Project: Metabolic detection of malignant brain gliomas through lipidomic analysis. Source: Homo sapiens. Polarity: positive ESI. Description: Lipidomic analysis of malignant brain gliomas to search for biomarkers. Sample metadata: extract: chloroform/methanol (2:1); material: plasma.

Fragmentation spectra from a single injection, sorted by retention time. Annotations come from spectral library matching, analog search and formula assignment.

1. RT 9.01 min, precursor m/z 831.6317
59.0613:25; 67.0551:29; 69.0706:19; 71.0736:99; 79.0551:24; 81.0705:34 [C6H9+]; 86.0970:757 [C5H12N+]; 91.0546:21; 95.0862:65 [C7H11+]; 109.1016:31 [C8H13+]; 125.0003:21; 146.9818:714 [C2H5NaO4P+]; 184.0735:368; 251.8035:17; 608.5751:54; 648.5700:725; 649.5034:48 [C36H71N2NaO4P+]; 649.5750:120; 772.5625:313 [C44H80NNaO6P+ (C3H9N lost)]; 773.5709:105 [C44H81NNaO6P+•]; 774.8220:17; 831.6345:999 [C47H89N2NaO6P+ (precursor)]
Interpretation: C47H89N2NaO6P+; most likely C47H89N2O6P as [M+Na]+. No structure assigned.

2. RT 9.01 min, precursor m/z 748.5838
60.0816:33; 86.0970:151 [C5H12N+]; 125.0001:92 [C2H6O4P+]; 184.0734:999; 185.0771:29; 748.5836:121 [C41H83NO8P+ (precursor)]
Interpretation: phosphatidylcholine; PC 33:0; C41H82NO8P; [M+H]+.

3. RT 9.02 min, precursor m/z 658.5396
55.0552:86 [C4H7+]; 59.0612:86; 67.0549:310 [C5H7+]; 69.0708:142 [C5H9+]; 79.0548:154 [C6H7+]; 81.0705:317 [C6H9+]; 83.0865:83 [C6H11+]; 91.0548:154 [C7H7+]; 93.0704:165 [C7H9+]; 95.0861:320 [C7H11+]; 105.0705:119 [C8H9+]; 107.0858:121 [C8H11+]; 109.1019:110 [C8H13+]; 119.0856:132 [C9H11+]; 121.1018:87 [C9H13+]; 133.1013:110 [C10H13+]; 203.1788:119 [C15H23+]; 269.2269:96 [C20H29+]; 287.2369:168 [C20H31O+]; 337.2735:999 [C21H37O3+]; 338.2770:121; 361.2743:199 [C23H37O3+]
Interpretation: C41H72NO5+; most likely C41H68O5 as [M+NH4]+. No structure assigned. Likely class: Glycerolipids.

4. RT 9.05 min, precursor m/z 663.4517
57.0708:200; 59.0613:42; 91.9298:27; 147.1167:21; 251.0468:83; 327.0780:647 [C18H16O4P+]; 328.0818:77; 383.1404:553 [C22H24O4P+]; 384.1444:92; 439.2028:628 [C26H32O4P+]; 440.2067:106; 495.2661:999 [C30H40O4P+]; 496.2697:213; 551.2461:20; 551.3291:378 [C34H48O4P+]; 552.3309:77; 607.3910:546 [C38H56O4P+ (C4H8 lost)]; 608.3937:150; 663.4523:453 [C42H64O4P+ (precursor)]
Interpretation: C42H63O4P, seen as [M+H]+. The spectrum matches Tris(2,4-di-tert-butylphenyl)phosphate, CC(C)(C)c1ccc(OP(=O)(Oc2ccc(C(C)(C)C)cc2C(C)(C)C)Oc2ccc(C(C)(C)C)cc2C(C)(C)C)c(C(C)(C)C)c1 (MSI level 2). Isomers are not excluded.

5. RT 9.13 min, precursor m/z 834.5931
67.0550:111 [C5H7+]; 68.0645:22; 69.0706:32; 71.0735:44; 81.0702:49 [C6H9+]; 83.0867:30; 86.0970:428 [C5H12N+]; 95.0860:49 [C7H11+]; 100.1121:28; 121.1017:28; 124.9995:92 [C2H6O4P+]; 146.9817:491; 184.0734:999; 185.0773:28; 187.0685:24; 323.2295:26; 424.4207:36; 424.8902:30; 651.5270:95; 764.3394:31; 775.5085:48; 834.5990:342 [C48H85NO8P+ (precursor)]
Interpretation: Lipid PC 40:6 (C48H84NO8P, [M+H]+); chains and positions are not fixed.

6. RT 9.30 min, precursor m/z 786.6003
60.0816:31; 86.0970:169 [C5H12N+]; 125.0000:91 [C2H6O4P+]; 184.0734:999; 185.0768:25; 786.5998:112 [C44H85NO8P+ (precursor)]
Interpretation: [M+H]+ of PC 36:2, C44H84NO8P (rule-based lipid annotation). Only the total of carbons and double bonds is known.

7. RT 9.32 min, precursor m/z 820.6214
59.0611:29; 60.0816:38; 86.0970:184 [C5H12N+]; 125.0000:116 [C2H6O4P+]; 184.0733:999; 185.0768:35; 820.6208:98 [C48H87NO7P+ (precursor)]
Interpretation: Lipid: PC O-40:6 (C48H86NO7P, [M+H]+).

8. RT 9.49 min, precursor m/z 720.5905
59.0612:165; 60.0815:34; 86.0970:166 [C5H12N+]; 125.0000:100 [C2H6O4P+]; 184.0733:999; 185.0769:29; 720.5893:112 [C40H83NO7P+ (precursor)]
Interpretation: ether phosphatidylcholine; PC O-32:0; C40H82NO7P; [M+H]+.

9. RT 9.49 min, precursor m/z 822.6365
59.0612:47; 60.0816:39; 86.0970:181 [C5H12N+]; 125.0000:104 [C2H6O4P+]; 184.0733:999; 185.0764:32; 822.6381:100 [C48H89NO7P+ (precursor)]
Interpretation: [M+H]+ of PC O-40:5, C48H88NO7P (rule-based lipid annotation). Sum composition; the individual chains are not resolved.

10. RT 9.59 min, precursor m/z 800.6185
59.0610:33; 60.0816:39; 86.0970:180 [C5H12N+]; 125.0000:105 [C2H6O4P+]; 184.0734:999; 185.0770:50; 800.6185:64 [C45H87NO8P+ (precursor)]
Interpretation: Ion formula C45H87NO8P+; adduct and structure open.

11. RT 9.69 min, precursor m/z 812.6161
60.0816:28; 86.0970:178 [C5H12N+]; 125.0000:104 [C2H6O4P+]; 184.0733:999; 185.0767:28; 812.6162:85 [C46H87NO8P+ (precursor)]
Interpretation: phosphatidylcholine; PC 38:3; C46H86NO8P; [M+H]+. Sum composition; the individual chains are not resolved.

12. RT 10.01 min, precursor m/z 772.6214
59.0612:174; 86.0970:179 [C5H12N+]; 104.1075:23; 125.0000:125 [C2H6O4P+]; 184.0733:999; 630.5553:70; 631.5538:46; 772.6234:94 [C44H87NO7P+ (precursor)]
Interpretation: Lipid: PC O-36:2 (C44H86NO7P, [M+H]+).

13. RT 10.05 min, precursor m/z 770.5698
57.0706:203 [C4H9+]; 59.0612:691; 67.0549:160 [C5H7+]; 69.0706:66 [C5H9+]; 71.0862:221 [C5H11+]; 79.0549:55 [C6H7+]; 81.0705:208 [C6H9+]; 83.0863:39; 85.1019:88 [C6H13+]; 91.0547:54 [C7H7+]; 93.0705:200 [C7H9+]; 95.0861:198 [C7H11+]; 97.1017:67 [C7H13+]; 107.0859:63 [C8H11+]; 109.1017:146 [C8H13+]; 121.1014:71 [C9H13+]; 184.0730:156; 339.1243:39; 364.7247:39; 514.4931:41; 629.5500:999 [C41H73O4+]; 630.5549:326
Interpretation: Ion formula C43H81NO8P+; adduct and structure open. Likely class: Glycerophospholipids.

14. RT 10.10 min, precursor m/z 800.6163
59.0612:50; 60.0815:23; 86.0970:200 [C5H12N+]; 91.9295:29; 124.9999:124 [C2H6O4P+]; 184.0733:999; 185.0759:90; 800.6115:96 [C45H87NO8P+ (precursor)]
Interpretation: Ion formula C45H87NO8P+; adduct and structure open. Likely class: Glycerophospholipids.

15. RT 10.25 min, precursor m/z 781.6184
59.0613:108 [C2H7N2+]; 69.0707:32 [C5H9+]; 71.0737:56; 79.0551:17; 81.0707:19; 86.0970:572 [C5H12N+]; 93.0707:16; 95.0863:30; 146.9818:538 [C2H5NaO4P+]; 184.0732:77; 336.3283:40 [C22H42NO+]; 558.5645:50 [C38H72NO+]; 598.5533:781; 599.5564:197; 722.5461:477 [C40H78NNaO6P+ (C3H9N lost)]; 723.5501:107; 781.6197:999 [C43H87N2NaO6P+ (precursor)]
Interpretation: Ion formula C43H87N2NaO6P+; adduct and structure open. Likely class: Sphingolipids.

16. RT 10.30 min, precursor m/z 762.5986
60.0816:35; 86.0970:173 [C5H12N+]; 125.0000:88 [C2H6O4P+]; 184.0733:999; 185.0768:61; 186.0779:21; 762.6002:103 [C42H85NO8P+ (precursor)]
Interpretation: phosphatidylcholine; PC 34:0; C42H84NO8P; [M+H]+.

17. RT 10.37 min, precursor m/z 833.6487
67.0551:29; 71.0737:117; 81.0708:37 [C6H9+]; 86.0970:642 [C5H12N+]; 104.1077:22; 146.9818:552 [C2H5NaO4P+]; 184.0733:84; 610.5941:50; 650.5846:784; 651.5880:246; 774.5767:376 [C44H82NNaO6P+ (C3H9N lost)]; 775.5820:112; 833.6509:999 [C47H91N2NaO6P+ (precursor)]
Interpretation: C47H91N2NaO6P+; most likely C47H91N2O6P as [M+Na]+. No structure assigned. Likely class: Sphingolipids.

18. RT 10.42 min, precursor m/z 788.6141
60.0815:29; 86.0970:186 [C5H12N+]; 125.0000:101 [C2H6O4P+]; 184.0733:999; 185.0767:33; 788.6146:101 [C44H87NO8P+ (precursor)]
Interpretation: PC 36:1, C44H86NO8P, [M+H]+; phosphatidylcholine by its class-specific fragments. Only the total of carbons and double bonds is known.

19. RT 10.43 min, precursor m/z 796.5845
57.0707:150 [C4H9+]; 59.0611:128; 67.0550:194 [C5H7+]; 69.0705:74 [C5H9+]; 71.0861:124 [C5H11+]; 79.0548:82 [C6H7+]; 81.0704:191 [C6H9+]; 83.0861:82 [C6H11+]; 85.1017:104 [C6H13+]; 86.0969:164 [C5H12N+]; 91.0548:216 [C7H7+]; 93.0703:103 [C7H9+]; 95.0861:212 [C7H11+]; 105.0704:149 [C8H9+]; 109.1014:119 [C8H13+]; 119.0859:120 [C9H11+]; 131.0856:69 [C10H11+]; 184.0734:726; 203.1793:68 [C15H23+]; 462.3502:108; 655.5653:999 [C43H75O4+]; 656.5683:361
Interpretation: Ion formula C45H83NO8P+; adduct and structure open. Likely class: Glycerophospholipids.

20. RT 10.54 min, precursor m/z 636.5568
57.0343:66 [C3H5O+]; 67.0549:386 [C5H7+]; 69.0706:340 [C5H9+]; 79.0549:105 [C6H7+]; 81.0705:480 [C6H9+]; 83.0861:270 [C6H11+]; 93.0704:150 [C7H9+]; 95.0860:495 [C7H11+]; 97.1016:193 [C7H13+]; 107.0858:112 [C8H11+]; 109.1015:208 [C8H13+]; 121.1013:180 [C9H13+]; 123.1169:103 [C9H15+]; 135.1169:125 [C10H15+]; 263.2365:64 [C18H31O+]; 337.2733:843 [C21H37O3+]; 338.2767:117; 339.2890:999 [C21H39O3+]; 340.2926:147; 601.5183:512 [C39H69O4+ (H2O + NH3 lost)]; 602.5222:162; 619.5286:70 [C39H71O5+ (NH3 lost)]
Interpretation: Fragments are those of a diacylglycerol. Mass fits DG 18:1_18:2, C39H70O5, as [M+NH4]+. Chain lengths come from the fragments; sn-positions and double-bond positions are open.

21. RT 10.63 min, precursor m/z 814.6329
59.0612:95; 60.0815:36; 86.0970:183 [C5H12N+]; 102.1281:22; 125.0000:105 [C2H6O4P+]; 184.0733:999; 185.0769:53; 334.2509:21; 814.6395:73 [C46H89NO8P+ (precursor)]
Interpretation: PC 38:2, C46H88NO8P, [M+H]+; phosphatidylcholine by its class-specific fragments.

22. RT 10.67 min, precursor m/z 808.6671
59.0612:339; 67.0551:61 [C5H7+]; 81.0706:87 [C6H9+]; 82.0658:138 [C5H8N+]; 86.0969:119; 88.1127:184 [C5H14N+]; 95.0861:72 [C7H11+]; 184.0734:416; 185.0764:77; 250.2531:57 [C17H32N+]; 252.2686:80 [C17H34N+]; 262.2527:849 [C18H32N+]; 263.2563:73; 264.2683:999 [C18H34N+]; 265.2717:113; 280.2635:80 [C18H34NO+]; 282.2786:73 [C18H36NO+]; 610.5923:89 [C42H76NO+]; 628.6039:295 [C42H78NO2+]; 629.6027:70 [C46H77+]; 790.6527:255 [C48H88NO7+ (H2O lost)]; 791.6556:93
Interpretation: HexCer 42:3;O2, C48H89NO8, [M+H]+; hexosylceramide by its class-specific fragments.

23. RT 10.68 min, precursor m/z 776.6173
59.0612:77; 60.0815:30; 86.0970:167 [C5H12N+]; 87.1003:31; 124.9999:112 [C2H6O4P+]; 184.0733:999; 185.0768:206; 186.0779:91; 462.3504:27; 776.6132:36 [C43H87NO8P+ (precursor)]
Interpretation: phosphatidylcholine; PC 35:0; C43H86NO8P; [M+H]+. Only the total of carbons and double bonds is known.

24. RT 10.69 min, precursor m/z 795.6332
59.0612:890 [C2H7N2+]; 69.0707:46 [C5H9+]; 71.0736:96; 74.0971:81 [C4H12N+]; 81.0706:45 [C6H9+]; 86.0970:616 [C5H12N+]; 88.1127:56 [C5H14N+]; 95.0862:43 [C7H11+]; 104.1074:49 [C5H14NO+]; 125.0001:28; 132.1389:28; 146.9817:551 [C2H5NaO4P+]; 184.0733:212; 264.2711:28; 367.3374:44 [C27H43+]; 375.2512:61; 572.5777:28; 612.5689:718; 613.5726:236; 736.5612:394 [C41H80NNaO6P+ (C3H9N lost)]; 737.5682:115; 795.6356:999 [C44H89N2NaO6P+ (precursor)]
Interpretation: Lipid SM 39:1;O2 (C44H89N2O6P, [M+Na]+); chains and positions are not fixed.

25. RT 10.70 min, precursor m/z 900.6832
86.0970:183 [C5H12N+]; 125.0000:111 [C2H6O4P+]; 184.0733:999; 185.0765:30; 900.6835:104 [C54H95NO7P+ (precursor)]
Interpretation: Ion formula C54H95NO7P+; adduct and structure open. Likely class: Glycerophospholipids.
